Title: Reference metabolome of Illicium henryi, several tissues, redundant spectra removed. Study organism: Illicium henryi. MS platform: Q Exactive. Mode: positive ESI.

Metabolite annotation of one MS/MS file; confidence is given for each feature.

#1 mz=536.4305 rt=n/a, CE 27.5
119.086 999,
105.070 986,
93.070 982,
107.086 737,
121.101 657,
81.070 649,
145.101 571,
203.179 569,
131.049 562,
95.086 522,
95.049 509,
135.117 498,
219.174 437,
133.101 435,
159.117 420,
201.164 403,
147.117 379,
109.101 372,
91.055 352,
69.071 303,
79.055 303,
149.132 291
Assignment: Ion C32H58NO5+, likely [M+NH4]+ of C32H54O5; structure open. Class: Prenol lipids. Confidence 0.98.
Peak assignments: 69.071 C5H9+ | 79.055 C6H7+ | 81.070 C6H9+ | 91.055 C7H7+ | 93.070 C7H9+ | 95.049 C6H7O+ | 95.086 C7H11+ | 105.070 C8H9+ | 107.086 C8H11+ | 109.101 C8H13+ | 119.086 C9H11+ | 121.101 C9H13+ | 131.049 C9H7O+ | 133.101 C10H13+ | 135.117 C10H15+ | 145.101 C11H13+ | 147.117 C11H15+ | 149.132 C11H17+ | 159.117 C12H15+ | 201.164 C15H21+ | 203.179 C15H23+ | 219.174 C15H23O+

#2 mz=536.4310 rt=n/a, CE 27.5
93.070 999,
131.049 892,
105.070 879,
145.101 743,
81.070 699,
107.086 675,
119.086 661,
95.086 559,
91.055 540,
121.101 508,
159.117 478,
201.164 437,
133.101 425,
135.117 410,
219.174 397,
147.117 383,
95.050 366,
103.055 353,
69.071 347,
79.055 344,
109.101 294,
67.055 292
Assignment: Ion C32H58NO5+, likely [M+NH4]+ of C32H54O5; structure open. Class: Prenol lipids. Confidence 0.98.
Peak assignments: 67.055 C5H7+ | 69.071 C5H9+ | 79.055 C6H7+ | 81.070 C6H9+ | 91.055 C7H7+ | 93.070 C7H9+ | 95.050 C6H7O+ | 95.086 C7H11+ | 103.055 C8H7+ | 105.070 C8H9+ | 107.086 C8H11+ | 109.101 C8H13+ | 119.086 C9H11+ | 121.101 C9H13+ | 131.049 C9H7O+ | 133.101 C10H13+ | 135.117 C10H15+ | 145.101 C11H13+ | 147.117 C11H15+ | 159.117 C12H15+ | 201.164 C15H21+ | 219.174 C15H23O+

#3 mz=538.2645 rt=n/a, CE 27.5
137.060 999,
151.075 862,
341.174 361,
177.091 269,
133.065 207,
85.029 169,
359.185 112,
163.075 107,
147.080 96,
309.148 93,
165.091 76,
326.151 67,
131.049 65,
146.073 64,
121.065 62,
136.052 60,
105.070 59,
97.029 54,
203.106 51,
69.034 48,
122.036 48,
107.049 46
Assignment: Ion C27H40NO10+, likely [M+NH4]+ of C27H36O10; structure open. Confidence 0.99.
Peak assignments: 69.034 C4H5O+ | 85.029 C4H5O2+ | 97.029 C5H5O2+ | 105.070 C8H9+ | 107.049 C7H7O+ | 121.065 C8H9O+ | 131.049 C9H7O+ | 133.065 C9H9O+ | 137.060 C8H9O2+ | 147.080 C10H11O+ | 151.075 C9H11O2+ | 163.075 C10H11O2+ | 165.091 C10H13O2+ | 177.091 C11H13O2+ | 203.106 C13H15O2+ | 359.185 C21H27O5+

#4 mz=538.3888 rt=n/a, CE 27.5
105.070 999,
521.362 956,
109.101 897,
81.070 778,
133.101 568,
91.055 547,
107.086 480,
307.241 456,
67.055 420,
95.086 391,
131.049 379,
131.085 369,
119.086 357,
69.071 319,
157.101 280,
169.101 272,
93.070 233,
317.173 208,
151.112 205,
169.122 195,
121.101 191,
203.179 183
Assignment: Ion formula probably C34H52NO4+. Confidence 0.83.
Peak assignments: 67.055 C5H7+ | 69.071 C5H9+ | 81.070 C6H9+ | 91.055 C7H7+ | 93.070 C7H9+ | 95.086 C7H11+ | 105.070 C8H9+ | 107.086 C8H11+ | 109.101 C8H13+ | 119.086 C9H11+ | 121.101 C9H13+ | 131.049 C9H7O+ | 131.085 C10H11+ | 133.101 C10H13+ | 151.112 C10H15O+ | 157.101 C12H13+ | 169.101 C13H13+ | 169.122 C10H17O2+ | 203.179 C15H23+ | 307.241 C23H31+ | 521.362 C34H49O4+ (loss of NH3)

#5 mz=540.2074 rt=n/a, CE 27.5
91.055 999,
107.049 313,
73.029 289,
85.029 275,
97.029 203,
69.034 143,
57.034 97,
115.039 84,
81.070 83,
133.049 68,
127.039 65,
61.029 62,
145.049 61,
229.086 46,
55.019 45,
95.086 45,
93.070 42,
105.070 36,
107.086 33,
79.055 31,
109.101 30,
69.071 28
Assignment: Ion C25H34NO12+, likely [M+NH4]+ of C25H30O12; structure open. Confidence 0.97.
Peak assignments: 55.019 C3H3O+ | 57.034 C3H5O+ | 61.029 C2H5O2+ | 69.034 C4H5O+ | 73.029 C3H5O2+ | 81.070 C6H9+ | 85.029 C4H5O2+ | 91.055 C7H7+ | 93.070 C7H9+ | 95.086 C7H11+ | 97.029 C5H5O2+ | 107.049 C7H7O+ | 115.039 C5H7O3+ | 127.039 C6H7O3+ | 133.049 C5H9O4+ | 145.049 C6H9O4+ | 229.086 C14H13O3+
